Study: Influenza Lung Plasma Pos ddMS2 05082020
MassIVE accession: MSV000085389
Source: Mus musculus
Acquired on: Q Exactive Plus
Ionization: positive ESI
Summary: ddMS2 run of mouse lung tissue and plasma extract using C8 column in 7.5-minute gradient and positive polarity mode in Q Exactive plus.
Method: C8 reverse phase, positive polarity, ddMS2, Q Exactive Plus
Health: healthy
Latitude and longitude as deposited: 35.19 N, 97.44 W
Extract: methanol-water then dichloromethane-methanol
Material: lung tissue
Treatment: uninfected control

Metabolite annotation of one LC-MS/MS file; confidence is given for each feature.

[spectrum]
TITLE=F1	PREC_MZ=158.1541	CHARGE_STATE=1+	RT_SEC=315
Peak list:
    52.977: 0.01
    56.050: 0.07 (C3H6N+)
    57.071: 0.12 (C4H9+)
    58.066: 0.02 (C3H8N+)
    59.061: 0.01
    59.947: 0.01
    67.055: 0.01 (C5H7+ (loss of C4H13NO))
    69.071: 0.05 (C5H9+ (loss of C4H11NO))
    70.066: 0.03 (C4H8N+ (loss of C5H12O))
    86.097: 0.18 (C5H12N+ (loss of C4H8O))
    87.056: 0.07
    102.056: 0.06
    102.092: 0.32 (C5H12NO+ (loss of C4H8))
    112.076: 0.02
    112.113: 0.27 (C7H14N+ (loss of C2H6O))
    130.123: 0.02 (C7H16NO+ (loss of C2H4))
    130.133: 0.01
    140.071: 0.01
    158.154: 1.00 (C9H20NO+ precursor)
Interpretation: C9H20NO+; most likely C9H19NO as [M+H]+. No structure assigned.

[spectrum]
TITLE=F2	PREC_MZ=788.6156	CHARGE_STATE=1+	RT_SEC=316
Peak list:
    60.082: 0.06 (C3H10N+)
    71.074: 0.03
    86.097: 0.31 (C5H12N+)
    98.985: 0.03
    125.000: 0.23 (C2H6O4P+)
    184.074: 1.00 (C5H15NO4P+)
Interpretation: Level 3: PC 36:1 | C44H86NO8P | [M+H]+. Sum composition; the individual chains are not resolved.

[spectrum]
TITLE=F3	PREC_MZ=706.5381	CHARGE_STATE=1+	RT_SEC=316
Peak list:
    60.082: 0.06 (C3H10N+)
    71.074: 0.03
    86.097: 0.29 (C5H12N+)
    98.985: 0.03
    104.108: 0.02
    125.000: 0.20 (C2H6O4P+)
    184.074: 1.00 (C5H15NO4P+)
    706.540: 0.03 (C38H77NO8P+ precursor)
Interpretation: Fragments are those of a phosphatidylcholine. Mass fits PC 30:0, C38H76NO8P, as [M+H]+. Sum composition; the individual chains are not resolved.

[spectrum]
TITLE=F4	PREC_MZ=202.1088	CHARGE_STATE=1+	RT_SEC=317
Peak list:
    67.030: 0.03
    68.050: 0.05 (C4H6N+)
    79.030: 0.10 (C4H3N2+)
    81.045: 0.02
    92.051: 0.02
    93.045: 0.11 (C5H5N2+)
    95.061: 0.03
    107.061: 0.02
    119.061: 0.03
    120.056: 0.26 (C6H6N3+ (loss of C4H6N2))
    121.064: 0.05
    132.056: 0.02
    134.072: 0.06 (C7H8N3+ (loss of C3H4N2))
    161.083: 1.00 (C8H9N4+ (loss of C2H3N))
    162.090: 0.05
    175.098: 0.04
    179.093: 0.17
    202.110: 0.53 (C10H12N5+ precursor)
Interpretation: The ion is C10H12N5+.

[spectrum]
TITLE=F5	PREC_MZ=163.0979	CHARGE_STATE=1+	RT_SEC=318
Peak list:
    54.035: 0.90 (C3H4N+)
    56.050: 0.04 (C3H6N+)
    67.030: 0.03
    68.050: 0.02
    81.046: 0.60 (C4H5N2+ (loss of C4H6N2))
    82.053: 0.68
    83.061: 0.04 (C4H7N2+ (loss of C4H4N2))
    91.055: 0.02
    95.061: 0.16 (C5H7N2+ (loss of C3H4N2))
    97.077: 0.04 (C5H9N2+ (loss of C3H2N2))
    98.072: 0.03
    99.056: 0.02
    110.072: 0.03
    120.056: 0.02
    121.077: 0.05 (C7H9N2+ (loss of CH2N2))
    122.072: 0.94 (C6H8N3+ (loss of C2H3N))
    123.080: 0.54 (C6H9N3+•)
    136.088: 0.27 (C7H10N3+ (loss of HCN))
    140.082: 0.23
    146.072: 0.04 (C8H8N3+ (loss of NH3))
    163.098: 1.00 (C8H11N4+ precursor)
Interpretation: The ion is C8H11N4+.

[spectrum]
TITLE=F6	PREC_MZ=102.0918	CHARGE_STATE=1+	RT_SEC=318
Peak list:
    56.050: 0.13 (C3H6N+ (loss of C2H6O))
    57.034: 0.01
    57.071: 0.03 (C4H9+ (loss of CH3NO))
    58.066: 0.15 (C3H8N+ (loss of C2H4O))
    59.061: 0.03
    59.074: 0.04
    60.045: 0.04 (C2H6NO+ (loss of C3H6))
    60.059: 0.01
    60.065: 0.03
    70.882: 0.01
    72.082: 0.04 (C4H10N+ (loss of CH2O))
    74.061: 0.29 (C3H8NO+ (loss of C2H4))
    74.097: 0.20 (C4H12N+ (loss of CO))
    84.045: 0.02
    84.081: 0.01
    85.029: 0.07
    87.069: 0.03
    102.092: 1.00 (C5H12NO+ precursor)
Interpretation: The ion is C5H12NO+.

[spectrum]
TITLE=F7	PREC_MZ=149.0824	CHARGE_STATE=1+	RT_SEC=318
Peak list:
    65.039: 0.03
    67.030: 1.00 (C3H3N2+ (loss of C4H6N2))
    68.050: 0.09 (C4H6N+ (loss of C3H3N3))
    80.050: 0.03
    81.045: 0.08 (C4H5N2+ (loss of C3H4N2))
    106.041: 0.03
    107.061: 0.11 (C6H7N2+ (loss of CH2N2))
    108.056: 0.10 (C5H6N3+ (loss of C2H3N))
    108.069: 0.37 (C6H8N2+•)
    109.064: 0.03
    109.077: 0.02
    121.029: 0.03
    122.072: 0.24 (C6H8N3+ (loss of HCN))
    132.056: 0.02
    140.082: 0.06
    149.082: 0.95 (C7H9N4+ precursor)
Interpretation: The ion is C7H9N4+.

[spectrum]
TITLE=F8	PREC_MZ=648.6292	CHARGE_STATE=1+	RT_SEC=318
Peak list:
    56.050: 0.04 (C3H6N+)
    57.071: 0.02
    67.055: 0.03
    69.071: 0.03
    70.066: 0.02
    79.055: 0.05 (C6H7+)
    81.071: 0.05 (C6H9+)
    82.066: 0.21 (C5H8N+)
    83.086: 0.02
    93.071: 0.04 (C7H9+)
    95.086: 0.06 (C7H11+)
    96.082: 0.04 (C6H10N+)
    97.102: 0.02
    121.102: 0.02
    252.269: 0.06 (C17H34N+)
    262.254: 0.36 (C18H32N+)
    264.269: 1.00 (C18H34N+)
    264.299: 0.02
    280.265: 0.04
    282.280: 0.09 (C18H36NO+)
    612.607: 0.04
    630.620: 0.16 (C42H80NO2+ (loss of H2O))
Interpretation: [M+H]+ of Cer 42:2;O2, C42H81NO3 (rule-based lipid annotation).
